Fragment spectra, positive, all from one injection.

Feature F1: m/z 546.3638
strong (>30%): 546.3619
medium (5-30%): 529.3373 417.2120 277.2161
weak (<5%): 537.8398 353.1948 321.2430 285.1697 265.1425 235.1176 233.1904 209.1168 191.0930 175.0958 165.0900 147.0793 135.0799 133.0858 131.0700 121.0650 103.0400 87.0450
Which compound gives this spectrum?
C28H52NO9+; most likely C28H48O9 as [M+NH4]+. No structure assigned. RT = 0.5 min.
Chance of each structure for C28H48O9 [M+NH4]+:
- CC(C)(C)CC(C)(C)c1ccc(OCCOCCOCCOCCOCCOCCOCC(=O)O)cc1 (in silico): 0.19
- CCCCCCCCc1ccc(OCCOCCOCCOCCOCCOCCOCC(=O)O)cc1: 0.10
- other: 0.71
Peak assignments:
- 121.0650: C8H9O+
- 131.0700: C6H11O3+
- 133.0858: C6H13O3+
- 135.0799: C9H11O+
- 147.0793: C10H11O+
- 165.0900: C10H13O2+
- 175.0958: C8H15O4+
- 191.0930: C11H13NO2+•
- 209.1168: C12H17O3+
- 233.1904: C16H25O+
- 235.1176: C10H19O6+
- 265.1425: C15H21O4+
- 277.2161: C18H29O2+
- 285.1697: C15H25O5+
- 321.2430: C20H33O3+
- 417.2120: C20H33O9+ (C8H19N lost)
- 529.3373: C28H49O9+ (NH3 lost)
- 546.3619: C28H52NO9+ (precursor)

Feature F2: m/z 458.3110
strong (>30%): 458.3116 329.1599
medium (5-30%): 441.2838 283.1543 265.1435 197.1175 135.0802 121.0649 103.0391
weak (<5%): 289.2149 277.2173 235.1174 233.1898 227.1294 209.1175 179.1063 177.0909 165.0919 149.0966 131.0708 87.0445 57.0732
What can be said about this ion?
C24H44NO7+; most likely C24H40O7 as [M+NH4]+. No structure assigned. Class: Benzene and substituted derivatives. RT = 0.5 min.
Chance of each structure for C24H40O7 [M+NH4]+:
- CC(C)(C)CC(C)(C)c1ccc(OCCOCCOCCOCCOCC(=O)O)cc1 (in silico): 0.19
- CCCCCC(C)(C)c1ccc(OCCOCCOCCOCCOCC(=O)O)cc1: 0.10
- other: 0.71
Peak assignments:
- 87.0445: C4H7O2+
- 103.0391: C4H7O3+
- 121.0649: C8H9O+
- 131.0708: C6H11O3+
- 135.0802: C9H11O+
- 149.0966: C10H13O+
- 177.0909: C11H13O2+
- 179.1063: C11H15O2+
- 197.1175: C11H17O3+
- 209.1175: C12H17O3+
- 233.1898: C16H25O+
- 277.2173: C18H29O2+ (C6H15NO5 lost)
- 283.1543: C15H23O5+ (C9H21NO2 lost)
- 329.1599: C16H25O7+ (C8H19N lost)
- 441.2838: C24H41O7+ (NH3 lost)
- 458.3116: C24H44NO7+ (precursor)

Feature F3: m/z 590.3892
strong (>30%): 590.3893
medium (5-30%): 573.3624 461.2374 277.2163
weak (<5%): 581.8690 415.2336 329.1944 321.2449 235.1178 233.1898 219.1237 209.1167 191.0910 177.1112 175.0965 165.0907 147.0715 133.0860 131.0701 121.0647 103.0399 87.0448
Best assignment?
C30H56NO10+; most likely C30H52O10 as [M+NH4]+. No structure assigned. Class: Benzene and substituted derivatives. RT = 0.6 min.
Chance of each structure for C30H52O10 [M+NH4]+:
- CC(C)(C)CC(C)(C)c1ccc(OCCOCCOCCOCCOCCOCCOCCOCC(=O)O)cc1 (in silico): 0.21
- CCCCCCCCc1ccc(OCCOCCOCCOCCOCCOCCOCCOCC(=O)O)cc1: 0.05
- other: 0.74
Peak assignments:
- 87.0448: C4H7O2+
- 121.0647: C8H9O+
- 131.0701: C6H11O3+
- 133.0860: C6H13O3+
- 165.0907: C10H13O2+
- 175.0965: C8H15O4+
- 177.1112: C8H17O4+
- 191.0910: C8H15O5+
- 209.1167: C12H17O3+
- 233.1898: C16H25O+
- 235.1178: C10H19O6+
- 277.2163: C18H29O2+
- 321.2449: C23H31N+•
- 329.1944: C17H29O6+
- 415.2336: C21H35O8+ (C9H21NO2 lost)
- 461.2374: C22H37O10+ (C8H19N lost)
- 573.3624: C30H53O10+ (NH3 lost)
- 590.3893: C30H56NO10+ (precursor)

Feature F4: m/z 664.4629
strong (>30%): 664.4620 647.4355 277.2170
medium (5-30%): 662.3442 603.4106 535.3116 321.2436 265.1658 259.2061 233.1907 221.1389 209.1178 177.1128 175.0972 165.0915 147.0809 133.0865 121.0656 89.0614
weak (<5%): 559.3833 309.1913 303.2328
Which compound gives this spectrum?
C34H66NO11+; most likely C34H62O11 as [M+NH4]+. No structure assigned. Class: Benzene and substituted derivatives. RT = 0.9 min.
Chance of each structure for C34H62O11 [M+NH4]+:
- Oxtoxynol-10, CC(C)(C)CC(C)(C)c1ccc(OCCOCCOCCOCCOCCOCCOCCOCCOCCOCCO)cc1: 0.48
- other: 0.52
Peak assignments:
- 121.0656: C8H9O+
- 133.0865: C6H13O3+
- 147.0809: C10H11O+
- 165.0915: C10H13O2+
- 177.1128: C8H17O4+
- 209.1178: C12H17O3+
- 221.1389: C10H21O5+
- 233.1907: C16H25O+
- 259.2061: C18H27O+
- 277.2170: C18H29O2+
- 303.2328: C20H31O2+
- 309.1913: C14H29O7+
- 321.2436: C20H33O3+
- 535.3116: C26H47O11+ (C8H19N lost)
- 559.3833: C30H55O9+ (C4H11NO2 lost)
- 603.4106: C32H59O10+ (C2H7NO lost)
- 647.4355: C34H63O11+ (NH3 lost)
- 664.4620: C34H66NO11+ (precursor)

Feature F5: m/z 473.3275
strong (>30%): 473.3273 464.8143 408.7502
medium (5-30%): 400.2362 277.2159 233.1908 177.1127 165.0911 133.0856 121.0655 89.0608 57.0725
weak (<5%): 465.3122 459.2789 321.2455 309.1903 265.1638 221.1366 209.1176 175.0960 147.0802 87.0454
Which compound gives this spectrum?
Unassigned. RT = 0.9 min

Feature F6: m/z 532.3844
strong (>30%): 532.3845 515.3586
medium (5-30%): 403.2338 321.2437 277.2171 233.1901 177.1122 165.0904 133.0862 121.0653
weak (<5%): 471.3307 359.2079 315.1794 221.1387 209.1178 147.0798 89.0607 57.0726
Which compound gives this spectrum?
C28H54NO8+; most likely C28H50O8 as [M+NH4]+. No structure assigned. RT = 0.9 min.
Chance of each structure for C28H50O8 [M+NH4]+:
- CC(C)(C)CC(C)(C)c1ccc(OCCOCCOCCOCCOCCOCCOCCO)cc1: 0.59
- CCCCCC(C)(C)c1ccc(OCCOCCOCCOCCOCCOCCOCCO)cc1: 0.03
- other: 0.38
Peak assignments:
- 121.0653: C8H9O+
- 165.0904: C10H13O2+
- 209.1178: C12H17O3+
- 233.1901: C16H25O+
- 277.2171: C18H29O2+
- 403.2338: C20H35O8+ (C8H19N lost)
- 515.3586: C28H51O8+ (NH3 lost)
- 532.3845: C28H54NO8+ (precursor)

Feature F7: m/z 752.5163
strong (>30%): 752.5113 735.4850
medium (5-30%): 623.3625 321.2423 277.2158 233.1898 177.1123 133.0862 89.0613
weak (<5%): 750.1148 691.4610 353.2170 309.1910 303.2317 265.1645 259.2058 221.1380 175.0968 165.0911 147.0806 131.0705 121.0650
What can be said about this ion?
C38H74NO13+; most likely C38H70O13 as [M+NH4]+. No structure assigned. RT = 1.0 min.
Chance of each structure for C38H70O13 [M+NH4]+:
- CC(C)(C)CC(C)(C)c1ccc(OCCOCCOCCOCCOCCOCCOCCOCCOCCOCCOCCOCCO)cc1: 0.48
- CCCCCCCCc1ccc(OCCOCCOCCOCCOCCOCCOCCOCCOCCOCCOCCOCCO)cc1: 0.07
- other: 0.45
Peak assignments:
- 121.0650: C8H9O+
- 131.0705: C6H11O3+
- 133.0862: C6H13O3+
- 147.0806: C10H11O+
- 165.0911: C10H13O2+
- 175.0968: C8H15O4+
- 177.1123: C8H17O4+
- 221.1380: C10H21O5+
- 233.1898: C16H25O+
- 259.2058: C18H27O+
- 265.1645: C12H25O6+
- 277.2158: C18H29O2+
- 303.2317: C20H31O2+
- 309.1910: C14H29O7+
- 321.2423: C20H33O3+
- 353.2170: C16H33O8+
- 623.3625: C30H55O13+ (C8H19N lost)
- 691.4610: C36H67O12+ (C2H7NO lost)
- 735.4850: C38H71O13+ (NH3 lost)
- 752.5113: C38H74NO13+ (precursor)

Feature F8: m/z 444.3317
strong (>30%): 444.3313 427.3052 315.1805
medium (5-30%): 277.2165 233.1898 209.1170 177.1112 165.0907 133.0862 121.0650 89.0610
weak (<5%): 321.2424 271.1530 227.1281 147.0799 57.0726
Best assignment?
C24H46NO6+; most likely C24H42O6 as [M+NH4]+. No structure assigned. Class: Benzene and substituted derivatives. RT = 1.1 min.
Chance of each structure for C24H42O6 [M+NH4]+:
- CC(C)(C)CC(C)(C)c1ccc(OCCOCCOCCOCCOCCO)cc1: 0.58
- CCCCCC(C)(C)c1ccc(OCCOCCOCCOCCOCCO)cc1: 0.05
- other: 0.37
Peak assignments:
- 121.0650: C8H9O+
- 147.0799: C10H11O+
- 165.0907: C10H13O2+
- 209.1170: C12H17O3+
- 233.1898: C16H25O+
- 315.1805: C16H27O6+ (C8H19N lost)
- 427.3052: C24H43O6+ (NH3 lost)
- 444.3313: C24H46NO6+ (precursor)

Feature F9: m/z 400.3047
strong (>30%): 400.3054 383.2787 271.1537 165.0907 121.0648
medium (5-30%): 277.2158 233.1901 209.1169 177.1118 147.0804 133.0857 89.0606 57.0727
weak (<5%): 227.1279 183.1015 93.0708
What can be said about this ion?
Composition C22H42NO5+; not identified further. Class: Benzene and substituted derivatives. RT = 1.3 min.
Peak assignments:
- 121.0648: C8H9O+
- 147.0804: C10H11O+
- 165.0907: C10H13O2+
- 183.1015: C10H15O3+
- 209.1169: C12H17O3+ (C10H25NO2 lost)
- 271.1537: C14H23O5+ (C8H19N lost)
- 383.2787: C22H39O5+ (NH3 lost)
- 400.3054: C22H42NO5+ (precursor)

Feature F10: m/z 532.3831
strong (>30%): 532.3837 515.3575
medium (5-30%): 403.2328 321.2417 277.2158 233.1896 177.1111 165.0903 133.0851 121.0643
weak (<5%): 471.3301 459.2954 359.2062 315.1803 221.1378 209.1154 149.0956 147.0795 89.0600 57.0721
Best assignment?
C28H54NO8+; most likely C28H50O8 as [M+NH4]+. No structure assigned. Class: Benzene and substituted derivatives. RT = 1.3 min.
Chance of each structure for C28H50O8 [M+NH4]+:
- CC(C)(C)CC(C)(C)c1ccc(OCCOCCOCCOCCOCCOCCOCCO)cc1: 0.59
- CCCCCC(C)(C)c1ccc(OCCOCCOCCOCCOCCOCCOCCO)cc1: 0.03
- other: 0.38
Peak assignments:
- 121.0643: C8H9O+
- 165.0903: C10H13O2+
- 233.1896: C16H25O+
- 277.2158: C18H29O2+
- 403.2328: C20H35O8+ (C8H19N lost)
- 515.3575: C28H51O8+ (NH3 lost)
- 532.3837: C28H54NO8+ (precursor)

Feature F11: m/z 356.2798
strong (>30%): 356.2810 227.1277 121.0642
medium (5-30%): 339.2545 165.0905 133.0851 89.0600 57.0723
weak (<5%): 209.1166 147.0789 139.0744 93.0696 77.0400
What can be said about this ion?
Composition C20H38NO4+; not identified further. Class: Benzene and substituted derivatives. RT = 1.3 min.
Peak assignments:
- 121.0642: C8H9O+
- 165.0905: C10H13O2+ (C10H25NO2 lost)
- 227.1277: C12H19O4+ (C8H19N lost)
- 356.2810: C20H38NO4+ (precursor)

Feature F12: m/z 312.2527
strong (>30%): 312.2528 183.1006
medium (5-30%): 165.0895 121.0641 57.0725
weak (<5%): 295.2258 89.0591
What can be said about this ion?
Composition C18H34NO3+; not identified further. RT = 1.4 min.
Peak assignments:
- 121.0641: C8H9O+ (C10H25NO2 lost)
- 183.1006: C10H15O3+ (C8H19N lost)
- 295.2258: C18H31O3+ (NH3 lost)
- 312.2528: C18H34NO3+ (precursor)

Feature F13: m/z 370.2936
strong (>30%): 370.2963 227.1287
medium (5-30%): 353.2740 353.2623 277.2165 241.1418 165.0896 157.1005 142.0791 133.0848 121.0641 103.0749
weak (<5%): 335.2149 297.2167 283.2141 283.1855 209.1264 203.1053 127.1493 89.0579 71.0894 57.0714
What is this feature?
C21H40NO4+; most likely C21H36O4 as [M+NH4]+. No structure assigned. RT = 1.5 min.
Chance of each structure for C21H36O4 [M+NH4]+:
- CCCCCCC(C)(C)c1ccc(OCCOCCOCCO)cc1: 0.38
- other: 0.62
Peak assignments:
- 103.0749: C5H11O2+
- 121.0641: C8H9O+
- 157.1005: C12H13+
- 227.1287: C12H19O4+ (C9H21N lost)
- 241.1418: C13H21O4+ (C8H19N lost)
- 277.2165: C18H29O2+ (C3H11NO2 lost)
- 370.2963: C21H40NO4+ (precursor)

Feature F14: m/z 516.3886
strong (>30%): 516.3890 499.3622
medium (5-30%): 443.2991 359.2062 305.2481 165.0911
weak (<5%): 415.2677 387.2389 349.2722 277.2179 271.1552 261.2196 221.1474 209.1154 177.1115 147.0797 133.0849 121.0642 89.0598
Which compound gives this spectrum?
C28H54NO7+; most likely C28H50O7 as [M+NH4]+. No structure assigned. Class: Benzene and substituted derivatives. RT = 1.7 min.
Chance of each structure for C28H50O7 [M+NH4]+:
- CCCCCCCCCCc1ccc(OCCOCCOCCOCCOCCOCCO)cc1: 0.08
- CCCCCCCC(C)(C)c1ccc(OCCOCCOCCOCCOCCOCCO)cc1 (in silico): 0.03
- other: 0.89
Peak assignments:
- 121.0642: C8H9O+
- 165.0911: C10H13O2+
- 261.2196: C18H29O+
- 359.2062: C18H31O7+ (C10H23N lost)
- 387.2389: C20H35O7+ (C8H19N lost)
- 415.2677: C22H39O7+ (C6H15N lost)
- 443.2991: C24H43O7+ (C4H11N lost)
- 499.3622: C28H51O7+ (NH3 lost)
- 516.3890: C28H54NO7+ (precursor)

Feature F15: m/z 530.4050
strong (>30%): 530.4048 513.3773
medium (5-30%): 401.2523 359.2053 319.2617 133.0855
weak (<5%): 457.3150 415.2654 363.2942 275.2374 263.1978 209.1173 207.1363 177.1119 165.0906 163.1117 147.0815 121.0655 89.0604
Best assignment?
C29H56NO7+; most likely C29H52O7 as [M+NH4]+. No structure assigned. RT = 2.0 min.
Peak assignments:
- 121.0655: C8H9O+
- 165.0906: C10H13O2+
- 275.2374: C19H31O+
- 359.2053: C18H31O7+ (C11H25N lost)
- 401.2523: C21H37O7+ (C8H19N lost)
- 457.3150: C25H45O7+ (C4H11N lost)
- 513.3773: C29H53O7+ (NH3 lost)
- 530.4048: C29H56NO7+ (precursor)

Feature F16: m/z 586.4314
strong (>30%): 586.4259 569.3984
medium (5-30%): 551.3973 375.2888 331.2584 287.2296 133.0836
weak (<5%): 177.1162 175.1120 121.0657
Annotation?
Unknown. RT = 2.0 min

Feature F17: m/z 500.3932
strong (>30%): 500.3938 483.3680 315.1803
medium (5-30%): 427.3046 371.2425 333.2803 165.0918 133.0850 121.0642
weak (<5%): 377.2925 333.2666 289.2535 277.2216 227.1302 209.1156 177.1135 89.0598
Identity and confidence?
C28H54NO6+; most likely C28H50O6 as [M+NH4]+. No structure assigned. Class: Benzene and substituted derivatives. RT = 2.1 min.
Peak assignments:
- 121.0642: C8H9O+
- 315.1803: C16H27O6+ (C12H27N lost)
- 371.2425: C20H35O6+ (C8H19N lost)
- 427.3046: C24H43O6+ (C4H11N lost)
- 483.3680: C28H51O6+ (NH3 lost)
- 500.3938: C28H54NO6+ (precursor)

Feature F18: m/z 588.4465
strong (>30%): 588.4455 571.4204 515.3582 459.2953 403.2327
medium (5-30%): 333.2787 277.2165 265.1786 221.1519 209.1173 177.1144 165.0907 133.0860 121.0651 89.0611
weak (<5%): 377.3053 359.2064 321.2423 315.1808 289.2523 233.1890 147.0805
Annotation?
C32H62NO8+; most likely C32H58O8 as [M+NH4]+. No structure assigned. RT = 2.1 min.
Peak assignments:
- 121.0651: C8H9O+
- 147.0805: C10H11O+
- 165.0907: C10H13O2+
- 209.1173: C12H17O3+
- 233.1890: C16H25O+
- 265.1786: C16H25O3+
- 277.2165: C18H29O2+
- 289.2523: C20H33O+
- 315.1808: C16H27O6+
- 403.2327: C20H35O8+ (C12H27N lost)
- 459.2953: C24H43O8+ (C8H19N lost)
- 515.3582: C28H51O8+ (C4H11N lost)
- 571.4204: C32H59O8+ (NH3 lost)
- 588.4455: C32H62NO8+ (precursor)

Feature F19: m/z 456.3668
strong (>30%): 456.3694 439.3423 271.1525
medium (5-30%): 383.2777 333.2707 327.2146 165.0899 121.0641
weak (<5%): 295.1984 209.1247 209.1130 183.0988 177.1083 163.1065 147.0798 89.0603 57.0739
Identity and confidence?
C26H50NO5+; most likely C26H46O5 as [M+NH4]+. No structure assigned. Class: Benzene and substituted derivatives. RT = 2.2 min.
Peak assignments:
- 121.0641: C8H9O+
- 147.0798: C10H11O+
- 165.0899: C10H13O2+
- 271.1525: C14H23O5+ (C12H27N lost)
- 327.2146: C18H31O5+ (C8H19N lost)
- 383.2777: C22H39O5+ (C4H11N lost)
- 439.3423: C26H47O5+ (NH3 lost)
- 456.3694: C26H50NO5+ (precursor)

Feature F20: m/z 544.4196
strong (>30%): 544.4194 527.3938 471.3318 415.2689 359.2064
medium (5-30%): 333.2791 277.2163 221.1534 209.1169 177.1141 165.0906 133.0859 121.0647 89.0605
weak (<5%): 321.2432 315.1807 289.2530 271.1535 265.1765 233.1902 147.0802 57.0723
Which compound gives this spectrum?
C30H58NO7+; most likely C30H54O7 as [M+NH4]+. No structure assigned. RT = 2.3 min.
Chance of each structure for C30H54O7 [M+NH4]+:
- CC(C)(C)CC(C)(C)c1ccc(OCCOCCOCCOCCOCCOCCO)c(C(C)(C)C)c1 (in silico): 0.11
- other: 0.89
Peak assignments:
- 121.0647: C8H9O+
- 147.0802: C10H11O+
- 165.0906: C10H13O2+
- 209.1169: C12H17O3+
- 221.1534: C14H21O2+
- 233.1902: C16H25O+
- 271.1535: C14H23O5+
- 277.2163: C18H29O2+
- 315.1807: C16H27O6+
- 359.2064: C18H31O7+ (C12H27N lost)
- 415.2689: C22H39O7+ (C8H19N lost)
- 471.3318: C26H47O7+ (C4H11N lost)
- 527.3938: C30H55O7+ (NH3 lost)
- 544.4194: C30H58NO7+ (precursor)

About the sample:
Organism: Rattus norvegicus
Strain: high capacity runner (HCR)
Material: isolated skeletal muscle mitochondria (gastrocnemius)
Treatment: 10 minutes exercise
Method: positive mode
Dataset: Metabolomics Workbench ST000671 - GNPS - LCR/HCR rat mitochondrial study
